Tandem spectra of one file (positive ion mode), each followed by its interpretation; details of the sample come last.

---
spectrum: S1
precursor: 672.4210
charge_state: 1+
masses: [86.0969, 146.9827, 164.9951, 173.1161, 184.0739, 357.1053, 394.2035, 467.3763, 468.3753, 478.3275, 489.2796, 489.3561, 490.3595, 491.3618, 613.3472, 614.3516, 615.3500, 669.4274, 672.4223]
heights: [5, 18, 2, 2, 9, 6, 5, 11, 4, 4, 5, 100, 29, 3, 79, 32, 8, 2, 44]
assignment: ["C5H12N+", "C2H5NaO4P+", null, null, null, null, null, null, null, null, null, null, null, null, "C30H55NaO9P+", null, null, null, "C33H64NNaO9P+ (precursor)"]
-> [M+Na]+ of PC 25:1;O, C33H64NO9P. It comes off at 8.0 min.

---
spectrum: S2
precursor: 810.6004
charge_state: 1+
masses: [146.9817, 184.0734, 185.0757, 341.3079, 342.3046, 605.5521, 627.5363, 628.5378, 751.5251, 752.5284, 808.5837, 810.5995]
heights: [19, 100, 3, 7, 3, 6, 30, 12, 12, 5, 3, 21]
assignment: ["C2H5NaO4P+", null, null, null, null, "C39H73O4+", "C41H71O4+", null, "C41H77NaO8P+", null, null, "C44H86NNaO8P+ (precursor)"]
-> Ion formula C44H86NNaO8P+; adduct and structure open. Likely class: Glycerophospholipids. It comes off at 9.2 min.

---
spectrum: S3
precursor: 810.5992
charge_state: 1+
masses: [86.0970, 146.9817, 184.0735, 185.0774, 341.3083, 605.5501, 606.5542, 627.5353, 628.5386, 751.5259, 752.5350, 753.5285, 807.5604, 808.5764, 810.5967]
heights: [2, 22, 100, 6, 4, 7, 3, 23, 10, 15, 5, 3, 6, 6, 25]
assignment: [null, "C2H5NaO4P+", null, null, null, null, null, "C41H71O4+", null, "C41H77NaO8P+", null, null, null, null, "C44H86NNaO8P+ (precursor)"]
-> Ion formula C44H86NNaO8P+; adduct and structure open. Likely class: Glycerophospholipids. It comes off at 8.8 min.

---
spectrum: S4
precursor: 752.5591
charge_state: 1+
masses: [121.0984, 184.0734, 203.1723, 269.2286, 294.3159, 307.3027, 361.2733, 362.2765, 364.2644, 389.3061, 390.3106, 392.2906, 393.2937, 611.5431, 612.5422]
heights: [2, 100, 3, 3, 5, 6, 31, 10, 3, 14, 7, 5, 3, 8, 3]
assignment: [null, null, null, null, "C20H40N+", null, "C23H37O3+", null, null, "C25H41O3+", null, "C20H43NO4P+", null, null, null]
-> Ion formula C43H79NO7P+; adduct and structure open. Likely class: Glycerophospholipids. It comes off at 8.6 min.

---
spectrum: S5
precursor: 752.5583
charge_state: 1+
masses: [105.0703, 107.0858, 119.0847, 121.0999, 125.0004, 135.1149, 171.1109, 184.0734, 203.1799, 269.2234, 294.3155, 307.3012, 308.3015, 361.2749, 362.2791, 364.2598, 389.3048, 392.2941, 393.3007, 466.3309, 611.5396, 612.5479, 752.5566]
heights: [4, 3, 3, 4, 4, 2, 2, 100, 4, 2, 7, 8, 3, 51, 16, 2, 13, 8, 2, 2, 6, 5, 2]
assignment: [null, null, null, null, "C2H6O4P+", null, null, null, null, null, "C20H40N+", null, null, "C23H37O3+", null, null, "C25H41O3+", null, null, null, "C41H71O3+", "C37H75NO3P+", "C43H79NO7P+ (precursor)"]
-> Ion formula C43H79NO7P+; adduct and structure open. Likely class: Glycerophospholipids. It comes off at 8.9 min.

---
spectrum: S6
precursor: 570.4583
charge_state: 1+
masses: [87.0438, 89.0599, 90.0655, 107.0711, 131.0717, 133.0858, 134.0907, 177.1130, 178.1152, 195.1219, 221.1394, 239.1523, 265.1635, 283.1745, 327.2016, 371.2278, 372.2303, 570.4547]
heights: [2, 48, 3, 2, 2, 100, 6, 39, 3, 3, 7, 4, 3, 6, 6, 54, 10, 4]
assignment: [null, "C4H9O2+", null, null, null, "C6H13O3+", null, "C8H17O4+", null, null, null, null, null, "C12H27O7+", "C14H31O8+", "C16H35O9+", null, "C29H64NO9+ (precursor)"]
-> Ion C29H64NO9+, likely [M+NH4]+ of C29H60O9; structure open. It comes off at 8.1 min.
Ranked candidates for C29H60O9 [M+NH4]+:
26% CCCCCCCCCCCC(C)OCCOCCOCCOCCOCCOCCOCCOCCO
14% CCCCCCCCCCCCCOCCOCCOCCOCCOCCOCCOCCOCCO
4% CCCCCCCCCCC(CC)OCCOCCOCCOCCOCCOCCOCCOCCO (in silico)
3% CCCCCCC(CCCCCC)OCCOCCOCCOCCOCCOCCOCCOCCO (in silico)
53% none of these

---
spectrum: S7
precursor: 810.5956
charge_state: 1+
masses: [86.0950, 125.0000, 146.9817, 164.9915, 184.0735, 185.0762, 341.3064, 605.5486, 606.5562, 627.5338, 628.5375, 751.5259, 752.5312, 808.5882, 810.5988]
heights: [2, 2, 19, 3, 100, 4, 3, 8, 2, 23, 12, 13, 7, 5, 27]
assignment: [null, null, "C2H5NaO4P+", null, null, null, null, null, null, null, null, "C41H77NaO8P+", null, null, "C44H86NNaO8P+ (precursor)"]
-> Ion formula C44H86NNaO8P+; adduct and structure open. Likely class: Glycerophospholipids. It comes off at 8.8 min.

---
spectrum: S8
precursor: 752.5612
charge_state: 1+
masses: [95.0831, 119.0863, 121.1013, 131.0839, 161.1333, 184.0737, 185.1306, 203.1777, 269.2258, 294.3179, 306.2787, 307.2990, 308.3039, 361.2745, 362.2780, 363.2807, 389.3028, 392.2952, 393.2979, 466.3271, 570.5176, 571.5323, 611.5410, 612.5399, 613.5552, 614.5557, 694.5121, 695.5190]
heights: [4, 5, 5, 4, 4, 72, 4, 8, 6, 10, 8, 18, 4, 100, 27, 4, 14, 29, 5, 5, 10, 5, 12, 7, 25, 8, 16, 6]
assignment: [null, "C9H11+", "C9H13+", null, "C12H17+", null, null, null, "C20H29+", null, "C20H36NO+", "C21H39O+", null, "C23H37O3+", null, null, null, "C27H38NO+", null, "C23H49NO6P+", null, null, "C41H71O3+", null, "C41H73O3+", null, null, null]
-> Ion formula C43H79NO7P+; adduct and structure open. Likely class: Glycerophospholipids. It comes off at 9.5 min.

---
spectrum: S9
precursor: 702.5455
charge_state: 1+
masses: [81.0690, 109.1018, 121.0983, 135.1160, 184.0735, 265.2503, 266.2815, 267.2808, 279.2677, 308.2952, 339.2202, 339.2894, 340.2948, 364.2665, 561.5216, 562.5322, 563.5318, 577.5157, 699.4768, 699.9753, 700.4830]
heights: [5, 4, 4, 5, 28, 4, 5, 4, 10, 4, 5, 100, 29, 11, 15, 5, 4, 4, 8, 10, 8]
assignment: ["C6H9+", null, null, "C10H15+", null, null, null, null, "C19H35O+", "C20H38NO+", null, "C21H39O3+", null, null, "C37H69O3+", "C33H73NO3P+", null, null, null, null, null]
-> Ion formula C39H77NO7P+; adduct and structure open. Likely class: Glycerophospholipids. It comes off at 9.4 min.

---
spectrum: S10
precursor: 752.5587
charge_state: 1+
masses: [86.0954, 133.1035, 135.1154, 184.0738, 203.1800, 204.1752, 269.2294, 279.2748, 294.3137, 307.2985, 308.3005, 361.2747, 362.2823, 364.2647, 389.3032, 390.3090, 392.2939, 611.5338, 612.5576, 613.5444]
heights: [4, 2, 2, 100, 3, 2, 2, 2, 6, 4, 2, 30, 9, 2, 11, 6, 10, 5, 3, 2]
assignment: [null, null, null, null, null, null, null, null, null, "C21H39O+", null, "C23H37O3+", null, null, "C25H41O3+", null, null, null, null, null]
-> Ion formula C43H79NO7P+; adduct and structure open. Likely class: Glycerophospholipids. It comes off at 8.6 min.

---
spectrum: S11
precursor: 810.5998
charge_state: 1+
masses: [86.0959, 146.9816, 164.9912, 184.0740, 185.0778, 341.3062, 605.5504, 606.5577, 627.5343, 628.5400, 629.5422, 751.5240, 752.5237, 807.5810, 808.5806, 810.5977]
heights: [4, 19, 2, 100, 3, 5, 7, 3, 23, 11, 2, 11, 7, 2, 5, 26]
assignment: ["C5H12N+", "C2H5NaO4P+", null, null, null, "C21H41O3+", null, null, null, null, null, "C41H77NaO8P+", null, null, null, "C44H86NNaO8P+ (precursor)"]
-> Ion formula C44H86NNaO8P+; adduct and structure open. It comes off at 8.7 min.

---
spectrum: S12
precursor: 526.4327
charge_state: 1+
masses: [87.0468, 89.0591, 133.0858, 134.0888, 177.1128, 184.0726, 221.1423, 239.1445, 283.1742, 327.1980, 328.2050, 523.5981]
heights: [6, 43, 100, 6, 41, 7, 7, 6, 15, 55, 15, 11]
assignment: [null, null, null, null, null, null, null, null, "C12H27O7+", null, null, null]
-> Ion C27H60NO8+, likely [M+NH4]+ of C27H56O8; structure open. Likely class: Organooxygen compounds. It comes off at 8.2 min.
Ranked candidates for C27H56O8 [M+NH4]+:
19% CCCCCCCCCCCCCOCCOCCOCCOCCOCCOCCOCCO
10% CCCCCCCCCCCC(C)OCCOCCOCCOCCOCCOCCOCCO (in silico)
71% none of these

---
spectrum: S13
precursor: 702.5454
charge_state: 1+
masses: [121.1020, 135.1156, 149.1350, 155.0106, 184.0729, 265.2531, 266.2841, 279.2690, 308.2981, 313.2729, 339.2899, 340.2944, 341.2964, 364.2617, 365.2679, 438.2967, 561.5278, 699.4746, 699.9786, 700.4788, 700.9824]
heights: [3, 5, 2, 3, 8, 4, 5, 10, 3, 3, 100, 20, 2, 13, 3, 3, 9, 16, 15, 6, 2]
assignment: [null, null, null, null, null, "C18H33O+", "C18H36N+", "C19H35O+", null, null, "C21H39O3+", null, null, null, null, null, null, null, null, null, null]
-> Ion formula C39H77NO7P+; adduct and structure open. It comes off at 9.5 min.

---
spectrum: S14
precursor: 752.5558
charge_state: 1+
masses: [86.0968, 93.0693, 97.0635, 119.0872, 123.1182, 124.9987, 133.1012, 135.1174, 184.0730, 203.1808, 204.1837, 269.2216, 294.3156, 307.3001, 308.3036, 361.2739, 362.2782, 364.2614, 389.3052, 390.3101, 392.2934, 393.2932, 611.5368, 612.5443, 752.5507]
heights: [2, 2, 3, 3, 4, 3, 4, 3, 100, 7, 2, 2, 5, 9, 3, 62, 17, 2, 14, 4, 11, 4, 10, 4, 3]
assignment: [null, null, null, null, null, null, "C10H13+", null, null, null, null, null, "C20H40N+", "C21H39O+", null, "C23H37O3+", null, null, "C25H41O3+", null, null, null, "C41H71O3+", null, "C43H79NO7P+ (precursor)"]
-> Ion formula C43H79NO7P+; adduct and structure open. Likely class: Glycerophospholipids. It comes off at 9.0 min.

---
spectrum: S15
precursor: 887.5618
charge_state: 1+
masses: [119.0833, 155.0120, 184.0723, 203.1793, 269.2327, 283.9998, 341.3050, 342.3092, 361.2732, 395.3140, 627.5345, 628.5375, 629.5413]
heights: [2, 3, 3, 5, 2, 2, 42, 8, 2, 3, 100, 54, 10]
assignment: [null, null, null, "C15H23+", null, null, "C21H41O3+", null, null, null, "C41H71O4+", null, null]
-> Ion C47H84O13P+, likely [M+H]+ of C47H83O13P; structure open. Likely class: Glycerophospholipids. It comes off at 9.1 min.

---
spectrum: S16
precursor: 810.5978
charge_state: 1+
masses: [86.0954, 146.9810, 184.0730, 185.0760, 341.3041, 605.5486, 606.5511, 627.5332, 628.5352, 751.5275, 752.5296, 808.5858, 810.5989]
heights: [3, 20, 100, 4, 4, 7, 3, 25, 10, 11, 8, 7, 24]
assignment: [null, "C2H5NaO4P+", null, null, "C21H41O3+", null, null, null, null, "C41H77NaO8P+", null, null, "C44H86NNaO8P+ (precursor)"]
-> Ion formula C44H86NNaO8P+; adduct and structure open. Likely class: Glycerophospholipids. It comes off at 8.8 min.

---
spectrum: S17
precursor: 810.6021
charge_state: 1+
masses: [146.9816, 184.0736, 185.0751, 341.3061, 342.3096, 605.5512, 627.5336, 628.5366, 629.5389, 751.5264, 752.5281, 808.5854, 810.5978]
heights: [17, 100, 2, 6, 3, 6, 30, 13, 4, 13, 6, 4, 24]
assignment: ["C2H5NaO4P+", null, null, "C21H41O3+", null, "C39H73O4+", null, null, null, "C41H77NaO8P+", null, null, "C44H86NNaO8P+ (precursor)"]
-> Ion formula C44H86NNaO8P+; adduct and structure open. Likely class: Glycerophospholipids. It comes off at 9.1 min.

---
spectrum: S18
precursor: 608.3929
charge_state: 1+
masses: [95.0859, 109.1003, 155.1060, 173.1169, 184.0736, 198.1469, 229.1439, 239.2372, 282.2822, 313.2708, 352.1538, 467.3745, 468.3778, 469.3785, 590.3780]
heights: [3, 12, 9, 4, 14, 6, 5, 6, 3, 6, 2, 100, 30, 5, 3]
assignment: [null, "C8H13+", "C9H15O2+", "C9H17O3+", null, null, "C12H21O4+", "C16H31O+", null, null, null, "C28H51O5+", null, null, null]
-> Ion formula C30H59NO9P+; adduct and structure open. Likely class: Glycerophospholipids. It comes off at 8.0 min.

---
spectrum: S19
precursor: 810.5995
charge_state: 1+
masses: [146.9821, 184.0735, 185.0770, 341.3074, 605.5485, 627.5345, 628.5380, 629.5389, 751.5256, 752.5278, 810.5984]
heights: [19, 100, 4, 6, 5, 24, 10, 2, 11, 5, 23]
assignment: ["C2H5NaO4P+", null, null, null, null, null, null, null, "C41H77NaO8P+", null, "C44H86NNaO8P+ (precursor)"]
-> Ion formula C44H86NNaO8P+; adduct and structure open. Likely class: Glycerophospholipids. It comes off at 9.4 min.

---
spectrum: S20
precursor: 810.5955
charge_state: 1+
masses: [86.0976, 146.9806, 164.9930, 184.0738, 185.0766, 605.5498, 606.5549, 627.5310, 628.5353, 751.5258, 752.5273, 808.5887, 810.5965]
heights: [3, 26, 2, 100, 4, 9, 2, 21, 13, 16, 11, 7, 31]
assignment: [null, null, null, null, null, null, null, "C39H72NaO4+", null, "C41H77NaO8P+", null, null, "C44H86NNaO8P+ (precursor)"]
-> Ion formula C44H86NNaO8P+; adduct and structure open. It comes off at 8.6 min.

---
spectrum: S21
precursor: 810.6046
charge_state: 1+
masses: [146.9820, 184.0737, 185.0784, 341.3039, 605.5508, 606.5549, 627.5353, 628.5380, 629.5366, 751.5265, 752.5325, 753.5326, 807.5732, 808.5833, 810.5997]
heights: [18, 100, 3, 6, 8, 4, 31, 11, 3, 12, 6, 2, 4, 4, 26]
assignment: ["C2H5NaO4P+", null, null, "C21H41O3+", "C39H73O4+", null, "C41H71O4+", null, null, "C41H77NaO8P+", null, null, null, null, "C44H86NNaO8P+ (precursor)"]
-> Ion formula C44H86NNaO8P+; adduct and structure open. Likely class: Glycerophospholipids. It comes off at 9.0 min.

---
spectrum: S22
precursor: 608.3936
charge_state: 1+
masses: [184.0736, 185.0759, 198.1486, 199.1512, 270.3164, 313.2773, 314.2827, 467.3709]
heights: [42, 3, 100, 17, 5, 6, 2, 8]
assignment: [null, null, "C11H20NO2+", null, "C18H40N+", null, null, "C28H51O5+"]
-> Ion formula C30H59NO9P+; adduct and structure open. It comes off at 7.9 min.

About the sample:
Source given for the study: food metagenome
Instrument: maXis
Study design: Untargeted LC-MS/MS foodomics survey of many different foods (plants, meats, fish, teas, nuts) extracted with ethanol. Each sample is a different food item, so the design is a catalogue of food types rather than an intervention.
This injection: material: rotini, boiled; extract: ethanol; method: C18 RP-UHPLC, positive mode, Bruker maXis Impact; food type: Flavored_pasta; setting: food
Title: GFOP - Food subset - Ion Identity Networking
Keywords: GFOP, Food, FoodOmics, untargeted metabolomics
MassIVE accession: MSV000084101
